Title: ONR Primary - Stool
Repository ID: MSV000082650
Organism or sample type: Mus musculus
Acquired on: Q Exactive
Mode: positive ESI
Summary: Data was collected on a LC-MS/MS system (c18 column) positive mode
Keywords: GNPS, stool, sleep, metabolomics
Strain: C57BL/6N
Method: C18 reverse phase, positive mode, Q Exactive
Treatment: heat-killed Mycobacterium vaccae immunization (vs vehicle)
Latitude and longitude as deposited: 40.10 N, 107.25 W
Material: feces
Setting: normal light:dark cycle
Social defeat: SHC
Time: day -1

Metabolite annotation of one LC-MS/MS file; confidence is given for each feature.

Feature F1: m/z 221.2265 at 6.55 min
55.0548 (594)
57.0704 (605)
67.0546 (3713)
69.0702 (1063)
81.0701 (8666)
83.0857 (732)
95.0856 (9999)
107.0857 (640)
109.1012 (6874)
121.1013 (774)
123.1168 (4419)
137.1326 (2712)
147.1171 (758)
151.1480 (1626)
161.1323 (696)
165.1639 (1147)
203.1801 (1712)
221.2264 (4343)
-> Ion formula C16H29+; adduct and structure open.

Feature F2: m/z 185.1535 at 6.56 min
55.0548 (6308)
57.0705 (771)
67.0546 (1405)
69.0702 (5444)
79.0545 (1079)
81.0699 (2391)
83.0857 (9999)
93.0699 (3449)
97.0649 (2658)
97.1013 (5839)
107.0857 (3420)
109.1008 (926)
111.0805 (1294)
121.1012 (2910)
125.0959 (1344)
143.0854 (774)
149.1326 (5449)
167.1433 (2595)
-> C11H21O2+; most likely C11H20O2 as [M+H]+. No structure assigned.

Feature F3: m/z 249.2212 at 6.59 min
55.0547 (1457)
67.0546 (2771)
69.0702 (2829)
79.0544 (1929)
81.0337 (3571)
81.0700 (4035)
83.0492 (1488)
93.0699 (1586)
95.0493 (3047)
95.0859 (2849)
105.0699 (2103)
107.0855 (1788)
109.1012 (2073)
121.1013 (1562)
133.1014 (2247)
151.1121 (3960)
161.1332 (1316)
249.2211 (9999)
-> Peaks explained: 151.1121 C10H15O+, 95.0859 C7H11+, 95.0493 C6H7O+, 81.0700 C6H9+, 81.0337 C5H5O+, 69.0702 C5H9+. Ion formula C17H29O+; adduct and structure open.

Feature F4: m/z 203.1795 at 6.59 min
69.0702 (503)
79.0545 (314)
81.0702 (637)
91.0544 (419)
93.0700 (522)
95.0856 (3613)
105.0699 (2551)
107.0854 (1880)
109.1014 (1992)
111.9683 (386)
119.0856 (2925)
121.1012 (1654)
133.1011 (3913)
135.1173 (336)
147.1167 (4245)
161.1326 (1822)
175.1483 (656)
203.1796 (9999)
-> Fragment formulas: 147.1167 C11H15+, 133.1011 C10H13+. Ion formula C15H23+; adduct and structure open.

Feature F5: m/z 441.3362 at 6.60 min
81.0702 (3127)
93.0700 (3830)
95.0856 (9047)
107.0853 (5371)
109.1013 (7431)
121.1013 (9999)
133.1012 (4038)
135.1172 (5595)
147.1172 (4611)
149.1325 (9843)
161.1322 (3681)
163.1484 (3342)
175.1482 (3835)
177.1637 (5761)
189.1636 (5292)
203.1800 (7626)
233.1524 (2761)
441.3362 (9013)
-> Fragment formulas: 203.1800 C15H23+, 149.1325 C11H17+, 121.1013 C9H13+, 95.0856 C7H11+. Ion formula C29H45O3+; adduct and structure open.

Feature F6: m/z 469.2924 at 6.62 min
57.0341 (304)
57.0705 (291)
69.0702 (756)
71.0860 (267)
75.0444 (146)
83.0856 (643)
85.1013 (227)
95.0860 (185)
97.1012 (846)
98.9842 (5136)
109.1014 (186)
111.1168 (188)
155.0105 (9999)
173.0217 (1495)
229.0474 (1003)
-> [M+H]+ of LPG O-16:1, C22H45O8P.

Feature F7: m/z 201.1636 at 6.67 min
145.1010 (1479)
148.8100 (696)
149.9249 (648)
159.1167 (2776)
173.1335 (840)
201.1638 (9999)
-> Ion formula C15H21+; adduct and structure open.

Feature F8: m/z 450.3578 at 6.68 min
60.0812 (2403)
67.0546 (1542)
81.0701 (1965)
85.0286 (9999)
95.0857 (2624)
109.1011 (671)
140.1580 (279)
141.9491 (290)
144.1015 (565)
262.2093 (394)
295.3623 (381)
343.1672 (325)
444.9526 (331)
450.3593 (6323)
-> Ion formula C27H48NO4+; adduct and structure open. Class: Fatty Acyls.

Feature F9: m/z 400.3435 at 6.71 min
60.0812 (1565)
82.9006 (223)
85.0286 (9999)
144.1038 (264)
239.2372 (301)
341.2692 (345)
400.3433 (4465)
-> Ion formula C23H46NO4+; adduct and structure open. Class: Fatty Acyls.

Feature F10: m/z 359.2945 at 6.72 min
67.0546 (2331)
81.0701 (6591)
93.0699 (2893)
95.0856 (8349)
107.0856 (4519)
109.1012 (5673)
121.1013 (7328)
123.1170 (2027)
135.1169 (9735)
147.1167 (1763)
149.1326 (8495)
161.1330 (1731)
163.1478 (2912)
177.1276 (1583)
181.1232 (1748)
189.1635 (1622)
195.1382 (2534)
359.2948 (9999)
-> Peaks explained: 149.1326 C11H17+, 135.1169 C10H15+, 121.1013 C9H13+, 95.0856 C7H11+. [M+H-H2O]+, C24H40O3, CC(CCC(=O)O)C1CCC2C3CCC4CC(O)CCC4(C)C3CCC12C, Lithocholic acid [level 2]

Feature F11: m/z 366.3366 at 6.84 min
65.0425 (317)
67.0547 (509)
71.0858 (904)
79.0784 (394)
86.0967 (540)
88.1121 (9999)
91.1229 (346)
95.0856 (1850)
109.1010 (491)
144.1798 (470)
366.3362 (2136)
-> C23H44NO2+; most likely C23H43NO2 as [M+H]+. No structure assigned.
Structure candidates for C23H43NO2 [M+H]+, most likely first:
N-pentyl-11-[(2S,3R)-3-pentyloxiran-2-yl]undec-9-enamide, CCCCCNC(=O)CCCCCCCC=CCC1OC1CCCCC (0.48)
none of these (0.52)

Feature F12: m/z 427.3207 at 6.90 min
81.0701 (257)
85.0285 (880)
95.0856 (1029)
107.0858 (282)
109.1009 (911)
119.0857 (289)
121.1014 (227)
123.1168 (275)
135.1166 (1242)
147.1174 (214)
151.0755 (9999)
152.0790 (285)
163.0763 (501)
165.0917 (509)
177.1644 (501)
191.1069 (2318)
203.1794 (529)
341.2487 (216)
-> Main product ions: 191.1069 C12H15O2+, 151.0755 C9H11O2+. Ion formula C28H43O3+; adduct and structure open.
Structure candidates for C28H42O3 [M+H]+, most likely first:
13'-Hydroxy-gamma-tocotrienol, CC(=CCCC(C)=CCCC(C)=CCCC1(C)CCc2cc(O)c(C)c(C)c2O1)CO (0.13)
CC(=CCCC1(C)CCc2cc(O)c(C)c(C)c2O1)CCC=C(C)CCC(=O)C(C)C (in silico) (0.03)
none of these (0.84)

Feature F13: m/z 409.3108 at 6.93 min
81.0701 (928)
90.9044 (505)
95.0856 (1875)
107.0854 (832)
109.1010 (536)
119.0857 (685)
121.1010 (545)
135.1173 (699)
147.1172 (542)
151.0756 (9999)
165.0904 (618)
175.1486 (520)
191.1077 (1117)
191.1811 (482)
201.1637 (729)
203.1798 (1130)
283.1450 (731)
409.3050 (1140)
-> Ion formula C28H41O2+; adduct and structure open.

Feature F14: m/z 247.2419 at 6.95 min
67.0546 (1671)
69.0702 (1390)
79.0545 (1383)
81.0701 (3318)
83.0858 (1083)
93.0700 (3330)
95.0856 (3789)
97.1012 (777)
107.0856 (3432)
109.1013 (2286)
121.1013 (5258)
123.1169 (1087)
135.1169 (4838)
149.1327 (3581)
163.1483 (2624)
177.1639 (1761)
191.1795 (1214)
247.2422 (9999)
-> Ion formula C18H31+; adduct and structure open.

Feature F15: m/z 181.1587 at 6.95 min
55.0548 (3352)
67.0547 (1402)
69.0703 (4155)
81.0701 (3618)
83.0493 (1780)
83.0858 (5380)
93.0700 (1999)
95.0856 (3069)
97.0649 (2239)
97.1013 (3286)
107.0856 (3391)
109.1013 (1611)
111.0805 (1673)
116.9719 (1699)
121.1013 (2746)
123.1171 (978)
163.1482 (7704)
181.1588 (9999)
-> Fragment formulas: 163.1482 C12H19+, 83.0858 C6H11+, 81.0701 C6H9+, 69.0703 C5H9+. Ion formula C12H21O+; adduct and structure open.

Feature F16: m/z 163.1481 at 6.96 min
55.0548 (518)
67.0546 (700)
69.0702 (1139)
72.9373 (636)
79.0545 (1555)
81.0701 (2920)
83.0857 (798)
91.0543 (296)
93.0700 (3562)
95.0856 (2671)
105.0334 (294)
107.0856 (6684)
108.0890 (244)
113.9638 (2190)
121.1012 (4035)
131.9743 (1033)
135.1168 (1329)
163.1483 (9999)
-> Fragments: 121.1012 C9H13+, 107.0856 C8H11+, 93.0700 C7H9+, 81.0701 C6H9+. Ion formula C12H19+; adduct and structure open. May be an in-source fragment.

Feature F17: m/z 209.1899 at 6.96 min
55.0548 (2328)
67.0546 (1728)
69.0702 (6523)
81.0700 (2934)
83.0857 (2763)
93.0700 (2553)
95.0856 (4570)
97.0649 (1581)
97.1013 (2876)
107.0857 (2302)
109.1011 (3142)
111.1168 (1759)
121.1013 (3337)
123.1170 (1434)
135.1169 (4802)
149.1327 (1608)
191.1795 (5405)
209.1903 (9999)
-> Ion formula C14H25O+; adduct and structure open. Class: Fatty Acyls.

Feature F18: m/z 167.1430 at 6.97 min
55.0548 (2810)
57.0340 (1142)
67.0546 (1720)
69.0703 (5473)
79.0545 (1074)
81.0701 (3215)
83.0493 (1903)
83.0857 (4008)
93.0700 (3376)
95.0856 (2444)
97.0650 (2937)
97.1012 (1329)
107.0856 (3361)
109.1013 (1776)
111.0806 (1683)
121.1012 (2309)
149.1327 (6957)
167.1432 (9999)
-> Ion formula C11H19O+; adduct and structure open.

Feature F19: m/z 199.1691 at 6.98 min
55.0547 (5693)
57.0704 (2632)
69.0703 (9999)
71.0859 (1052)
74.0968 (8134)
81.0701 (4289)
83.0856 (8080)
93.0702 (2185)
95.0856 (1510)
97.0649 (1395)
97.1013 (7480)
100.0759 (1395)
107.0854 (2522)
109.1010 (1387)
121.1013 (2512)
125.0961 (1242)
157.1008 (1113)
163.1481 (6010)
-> Peaks explained: 97.1013 C7H13+, 83.0856 C6H11+, 69.0703 C5H9+. Ion formula C12H23O2+; adduct and structure open.
Structure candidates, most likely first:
5-Dodecanolide, CCCCCCCC1CCCC(=O)O1 as [M+H]+ (0.30)
3-hydroxylauric acid, CCCCCCCCCC(O)CC(=O)O as [M+H-H2O]+ (0.03)
none of these (0.67)

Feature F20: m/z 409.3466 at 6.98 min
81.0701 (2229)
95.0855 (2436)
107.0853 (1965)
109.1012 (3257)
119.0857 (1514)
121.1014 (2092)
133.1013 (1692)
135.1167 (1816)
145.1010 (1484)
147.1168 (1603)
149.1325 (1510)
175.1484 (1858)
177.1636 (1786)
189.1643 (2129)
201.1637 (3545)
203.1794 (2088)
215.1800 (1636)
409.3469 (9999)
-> Fragment formulas: 201.1637 C15H21+, 109.1012 C8H13+. Ion formula C29H45O+; adduct and structure open.

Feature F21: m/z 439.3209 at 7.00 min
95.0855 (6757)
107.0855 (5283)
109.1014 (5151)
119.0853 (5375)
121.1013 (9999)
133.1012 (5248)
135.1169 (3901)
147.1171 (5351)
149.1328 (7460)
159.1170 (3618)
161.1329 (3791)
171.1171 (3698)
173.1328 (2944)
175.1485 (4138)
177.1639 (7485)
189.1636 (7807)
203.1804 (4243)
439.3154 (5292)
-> Fragment formulas: 189.1636 C14H21+, 121.1013 C9H13+. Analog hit: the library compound | CC(=CCCC(C)C1CCC2(C)C3=CCC4C(C)(C)C(=O)CCC4(C)C3CCC12C)C(=O)O | [M+H-H2O]+ | delta +1.9793 | +O -CH2. Ion formula C29H43O3+. The scaffold is a hypothesis.

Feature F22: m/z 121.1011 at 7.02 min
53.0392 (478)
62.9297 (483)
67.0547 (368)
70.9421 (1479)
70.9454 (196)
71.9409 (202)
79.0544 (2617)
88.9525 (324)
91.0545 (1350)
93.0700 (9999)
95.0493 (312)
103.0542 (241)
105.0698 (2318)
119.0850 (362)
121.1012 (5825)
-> Ion formula C9H13+; adduct and structure open.

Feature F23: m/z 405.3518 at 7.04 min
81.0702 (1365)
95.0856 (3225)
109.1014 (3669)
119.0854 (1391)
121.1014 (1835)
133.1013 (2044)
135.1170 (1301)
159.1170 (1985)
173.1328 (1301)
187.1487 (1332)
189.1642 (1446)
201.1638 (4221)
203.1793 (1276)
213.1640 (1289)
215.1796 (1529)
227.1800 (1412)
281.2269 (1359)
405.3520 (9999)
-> Ion formula C30H45+; adduct and structure open.

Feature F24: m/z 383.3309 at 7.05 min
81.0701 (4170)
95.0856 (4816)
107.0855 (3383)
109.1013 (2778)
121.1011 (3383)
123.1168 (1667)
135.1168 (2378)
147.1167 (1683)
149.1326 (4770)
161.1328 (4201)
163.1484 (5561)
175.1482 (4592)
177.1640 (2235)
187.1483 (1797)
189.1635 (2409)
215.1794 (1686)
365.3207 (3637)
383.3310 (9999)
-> Ion formula C27H43O+; adduct and structure open. Class: Steroids and steroid derivatives.

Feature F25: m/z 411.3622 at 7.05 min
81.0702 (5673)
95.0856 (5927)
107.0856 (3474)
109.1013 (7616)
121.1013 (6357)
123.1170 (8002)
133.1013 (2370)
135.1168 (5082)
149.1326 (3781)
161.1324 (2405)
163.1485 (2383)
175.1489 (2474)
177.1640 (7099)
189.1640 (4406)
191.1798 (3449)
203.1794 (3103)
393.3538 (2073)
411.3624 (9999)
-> Ion formula C29H47O+; adduct and structure open. Class: Prenol lipids.

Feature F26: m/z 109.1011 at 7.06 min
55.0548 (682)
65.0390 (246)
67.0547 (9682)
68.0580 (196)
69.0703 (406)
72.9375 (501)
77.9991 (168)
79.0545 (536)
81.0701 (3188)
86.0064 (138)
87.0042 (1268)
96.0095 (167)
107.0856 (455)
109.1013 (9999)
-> Fragments: 81.0701 C6H9+, 79.0545 C6H7+, 67.0547 C5H7+, 55.0548 C4H7+. Ion formula C8H13+; adduct and structure open.

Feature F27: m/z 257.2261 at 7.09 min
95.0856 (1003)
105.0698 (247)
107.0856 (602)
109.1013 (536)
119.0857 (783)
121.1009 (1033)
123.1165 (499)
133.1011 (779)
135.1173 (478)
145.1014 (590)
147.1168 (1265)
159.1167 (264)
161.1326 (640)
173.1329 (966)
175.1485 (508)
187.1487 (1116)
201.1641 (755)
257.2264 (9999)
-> Ion formula C19H29+; adduct and structure open.

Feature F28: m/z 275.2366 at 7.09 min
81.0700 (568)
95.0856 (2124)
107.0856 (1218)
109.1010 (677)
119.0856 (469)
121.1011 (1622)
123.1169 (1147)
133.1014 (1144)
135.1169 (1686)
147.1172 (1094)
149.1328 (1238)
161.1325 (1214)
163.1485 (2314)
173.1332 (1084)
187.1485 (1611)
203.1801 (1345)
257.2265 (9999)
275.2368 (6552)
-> Ion formula C19H31O+; adduct and structure open.

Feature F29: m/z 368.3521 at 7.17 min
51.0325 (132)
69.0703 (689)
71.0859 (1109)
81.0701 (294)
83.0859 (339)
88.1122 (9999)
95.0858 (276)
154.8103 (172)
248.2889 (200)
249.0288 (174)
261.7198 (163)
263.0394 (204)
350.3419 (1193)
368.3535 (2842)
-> C23H46NO2+; most likely C23H45NO2 as [M+H]+. No structure assigned.
